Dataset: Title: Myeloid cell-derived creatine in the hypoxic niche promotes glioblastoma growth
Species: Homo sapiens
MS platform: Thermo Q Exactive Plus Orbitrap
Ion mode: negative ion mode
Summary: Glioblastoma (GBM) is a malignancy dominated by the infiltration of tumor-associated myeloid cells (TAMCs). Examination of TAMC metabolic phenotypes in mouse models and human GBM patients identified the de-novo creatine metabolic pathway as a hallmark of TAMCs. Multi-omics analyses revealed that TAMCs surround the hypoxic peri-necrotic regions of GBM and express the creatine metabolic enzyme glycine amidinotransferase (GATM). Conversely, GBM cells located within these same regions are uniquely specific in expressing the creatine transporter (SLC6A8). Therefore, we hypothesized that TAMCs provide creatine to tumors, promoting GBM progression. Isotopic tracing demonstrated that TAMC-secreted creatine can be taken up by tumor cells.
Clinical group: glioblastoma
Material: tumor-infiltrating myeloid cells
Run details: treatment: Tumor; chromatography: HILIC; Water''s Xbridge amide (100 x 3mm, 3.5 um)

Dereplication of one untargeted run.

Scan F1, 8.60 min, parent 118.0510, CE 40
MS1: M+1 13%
59.0137:100[C2H3O2-] 72.0092:4[C2H2NO2-] 74.0248:4
Annotation: Ion C4H8NO3-, likely [M-H]- of C4H9NO3; structure open. Likely class: Carboxylic acids and derivatives.
Structure candidates for C4H9NO3 [M-H]-, most likely first: threonine, CC(O)C(N)C(=O)O (0.44); N-hydroxy-N-(2-hydroxyethyl)acetamide, CC(=O)N(O)CCO (0.09); .gamma.-Amino-.beta.-hydroxybutyric acid, NCC(O)CC(=O)O (0.08); N-ethoxy-N-hydroxyacetamide, CCON(O)C(C)=O (0.08); N-hydroxy-N-(1-hydroxyethyl)acetamide, CC(=O)N(O)C(C)O (0.05); other (0.26)

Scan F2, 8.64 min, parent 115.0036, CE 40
59.0135:32[C2H3O2-] 71.0139:100[C3H3O2-] 71.0503:57 78.0808:19 105.0452:19
Annotation: Composition C4H3O4-; not identified further.

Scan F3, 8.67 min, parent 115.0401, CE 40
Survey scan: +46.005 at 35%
59.0136:53[C2H3O2-] 63.9908:20 71.0139:100[C3H3O2-] 71.0503:76[C4H7O-] 115.0401:75[C5H7O3- precursor]
Annotation: Ion C5H7O3-, likely [M-H]- of C5H8O3; structure open.
Structure candidates for C5H8O3 [M-H]-, most likely first: 5-oxopentanoate, O=CCCCC(=O)O (0.17); other (0.83)

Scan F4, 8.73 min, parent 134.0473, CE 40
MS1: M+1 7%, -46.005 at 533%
61.9815:1 80.9654:1 92.0256:1[C4H2N3-] 107.0364:9[C4H3N4-] 134.0473:100[C5H4N5- precursor]
Annotation: Composition C5H4N5-; not identified further.

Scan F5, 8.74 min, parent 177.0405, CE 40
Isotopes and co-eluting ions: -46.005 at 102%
55.0529:15 59.0137:100[C2H3O2-] 114.0040:20 122.0914:16 122.8323:17
Annotation: Composition C6H9O6-; not identified further.

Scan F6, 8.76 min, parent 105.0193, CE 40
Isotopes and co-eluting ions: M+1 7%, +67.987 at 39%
59.0111:15 59.0136:100[C2H3O2-] 78.0753:18 93.0573:21 105.0192:65[C3H5O4- precursor]
Annotation: Composition C3H5O4-; not identified further.

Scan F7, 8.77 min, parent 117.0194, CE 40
59.0137:25[C2H3O2-] 71.0503:4 73.0296:100[C3H5O2-] 75.0087:6[C2H3O3-] 99.0087:7[C4H3O3-] 117.0194:38[C4H5O4- precursor]
Annotation: Composition C4H5O4-; not identified further.

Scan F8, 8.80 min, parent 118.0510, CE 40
59.0137:100[C2H3O2-] 72.0092:4[C2H2NO2-] 74.0249:5[C2H4NO2-]
Annotation: Ion C4H8NO3-, likely [M-H]- of C4H9NO3; structure open. Likely class: Carboxylic acids and derivatives.
Structure candidates for C4H9NO3 [M-H]-, most likely first: threonine, CC(O)C(N)C(=O)O (0.44); N-hydroxy-N-(2-hydroxyethyl)acetamide, CC(=O)N(O)CCO (0.09); .gamma.-Amino-.beta.-hydroxybutyric acid, NCC(O)CC(=O)O (0.08); N-ethoxy-N-hydroxyacetamide, CCON(O)C(C)=O (0.08); N-hydroxy-N-(1-hydroxyethyl)acetamide, CC(=O)N(O)C(C)O (0.05); other (0.26)

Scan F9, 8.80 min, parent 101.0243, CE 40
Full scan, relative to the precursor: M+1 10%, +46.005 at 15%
57.0343:33[C3H5O-] 59.0137:46[C2H3O2-] 60.0171:26 73.0297:38[C3H5O2-] 101.0243:100[C4H5O3- precursor]
Annotation: Ion C4H5O3-, likely [M-H]- of C4H6O3; structure open.
Structure candidates for C4H6O3 [M-H]-, most likely first: 2-Oxobutyric acid, CCC(=O)C(=O)O (0.06); 3-hydroxybut-2-enoic acid, CC(O)=CC(=O)O (0.06); Methylmalonic acid semialdehyde, CC(C=O)C(=O)O (0.04); other (0.84)

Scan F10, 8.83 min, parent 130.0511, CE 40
58.0297:18[C2H4NO-] 88.0406:100[C3H6NO2-] 95.9131:15 108.9944:15 112.0410:25[C5H6NO2-] 130.0508:48[C5H8NO3- precursor]
Annotation: Ion C5H8NO3-, likely [M-H]- of C5H9NO3; structure open.
Structure candidates for C5H9NO3 [M-H]-, most likely first: N-acetylalanine, CC(=O)NC(C)C(=O)O (0.30); 2-(1-hydroxyethenylamino)propanoic acid, C=C(O)NC(C)C(=O)O (0.04); N-Acetyl-beta-alanine, CC(=O)NCCC(=O)O (0.04); other (0.62)

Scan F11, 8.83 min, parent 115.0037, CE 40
53.0447:15 59.0137:24[C2H3O2-] 71.0138:100[C3H3O2-] 71.0503:77
Annotation: Composition C4H3O4-; not identified further.

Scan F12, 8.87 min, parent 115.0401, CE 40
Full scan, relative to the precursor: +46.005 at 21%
55.9273:22 59.0137:55[C2H3O2-] 61.9043:19 71.0140:65[C3H3O2-] 71.0503:100[C4H7O-] 115.0401:54[C5H7O3- precursor]
Annotation: Ion C5H7O3-, likely [M-H]- of C5H8O3; structure open.
Structure candidates for C5H8O3 [M-H]-, most likely first: dimethyloxirane-2-carboxylic acid, CC1(C)OC1C(=O)O (0.26); 5-oxopentanoate, O=CCCCC(=O)O (0.10); Levulinic acid, CC(=O)CCC(=O)O (0.04); other (0.60)

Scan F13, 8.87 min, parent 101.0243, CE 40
57.0343:15[C3H5O-] 59.0136:100[C2H3O2-] 73.0296:16[C3H5O2-] 89.1184:9 96.9030:7
Annotation: Ion C4H5O3-, likely [M-H]- of C4H6O3; structure open.
Structure candidates for C4H6O3 [M-H]-, most likely first: Acetic anhydride, CC(=O)OC(C)=O (0.20); 3,4-dihydroxybut-3-en-2-one, CC(=O)C(O)=CO (0.17); Methyl pyruvate, COC(=O)C(C)=O (0.04); other (0.59)

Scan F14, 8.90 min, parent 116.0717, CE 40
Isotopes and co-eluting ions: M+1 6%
59.0136:1[C2H3O2-] 73.0295:4[C3H5O2-] 74.0248:4[C2H4NO2-] 89.0149:2 98.0247:1 116.0717:100[C5H10NO2- precursor]
Annotation: Composition C5H10NO2-; not identified further. Likely class: Carboxylic acids and derivatives.

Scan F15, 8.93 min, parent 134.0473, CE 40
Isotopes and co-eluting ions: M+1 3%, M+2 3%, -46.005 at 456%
62.0203:1 80.9654:2 102.8731:1 103.0797:1 107.0362:8[C4H3N4-] 128.0436:1 134.0473:100[C5H4N5- precursor]
Annotation: Composition C5H4N5-; not identified further.

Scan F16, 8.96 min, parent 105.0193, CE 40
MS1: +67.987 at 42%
57.0056:23 59.0137:98[C2H3O2-] 72.9933:29[C2HO3-] 105.0193:100[C3H5O4- precursor]
Annotation: Composition C3H5O4-; not identified further.

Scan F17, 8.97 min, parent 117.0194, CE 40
59.0136:26[C2H3O2-] 71.0502:5 73.0296:100[C3H5O2-] 75.0089:4[C2H3O3-] 99.0086:11[C4H3O3-] 117.0195:50[C4H5O4- precursor]
Annotation: Composition C4H5O4-; not identified further.

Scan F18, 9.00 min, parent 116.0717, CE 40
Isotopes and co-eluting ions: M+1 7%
59.0137:100[C2H3O2-] 72.0091:5[C2H2NO2-] 74.0249:5[C2H4NO2-]
Annotation: Composition C5H10NO2-; not identified further.

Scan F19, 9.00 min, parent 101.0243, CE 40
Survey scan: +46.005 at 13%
51.0308:18 56.9958:19 57.0343:87[C3H5O-] 59.0137:57[C2H3O2-] 60.0170:42 60.9930:18[CHO3-] 73.0296:59[C3H5O2-] 101.0245:100[C4H5O3- precursor]
Annotation: Ion C4H5O3-, likely [M-H]- of C4H6O3; structure open.
Structure candidates for C4H6O3 [M-H]-, most likely first: 2-Oxobutyric acid, CCC(=O)C(=O)O (0.06); 3-hydroxybut-2-enoic acid, CC(O)=CC(=O)O (0.06); Methylmalonic acid semialdehyde, CC(C=O)C(=O)O (0.04); other (0.84)

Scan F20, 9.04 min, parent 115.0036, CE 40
59.0138:22[C2H3O2-] 71.0139:100[C3H3O2-] 71.0503:79 72.0377:24
Annotation: Composition C4H3O4-; not identified further.
